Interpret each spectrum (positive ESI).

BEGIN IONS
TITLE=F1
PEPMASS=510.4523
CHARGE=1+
85.029 20 C4H5O2+
121.101 2 C9H13+
144.100 8
184.074 4
451.383 7
508.363 3
510.452 100 C31H60NO4+ (precursor)
END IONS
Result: C31H60NO4+; most likely C31H60NO4 as [M]+. No structure assigned. Likely class: Fatty Acyls. Estimated probability 0.95. Observed at 9.7 min.

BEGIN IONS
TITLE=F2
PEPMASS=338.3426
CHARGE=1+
83.087 51
95.086 53 C7H11+
97.101 61 C7H13+
100.077 61 C5H10NO+
111.081 55 C7H11O+
121.101 51 C9H13+
135.117 100 C10H15+
149.132 55
303.306 57 C22H39+ (H2O + NH3 lost)
338.342 87 C22H44NO+ (precursor)
END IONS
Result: Ion formula C22H44NO+; adduct and structure open. Estimated probability 1.00. Observed at 9.7 min.

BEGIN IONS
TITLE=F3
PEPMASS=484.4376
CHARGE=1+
85.030 42
86.035 1
144.102 10 C7H14NO2+
323.333 1
425.363 13 C26H49O4+ (C3H9N lost)
426.367 4
484.437 100 C29H58NO4+ (precursor)
END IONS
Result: CAR 22:0, C29H57NO4, [M+H]+; acylcarnitine by its class-specific fragments. Observed at 9.7 min.

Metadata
Source given for the study: food metagenome
MS platform: maXis
Study design: Food and beverage samples (tea, coffee, tomato, meat, milk and yogurt) were profiled by untargeted LC-MS/MS as part of a FoodOmics class project. The design is mainly a survey of food types, with some time-course tomato samples.
Sample metadata: extract: ethanol; material: beef; method: C18 reversed-phase UHPLC, maXis Impact, positive mode
Study: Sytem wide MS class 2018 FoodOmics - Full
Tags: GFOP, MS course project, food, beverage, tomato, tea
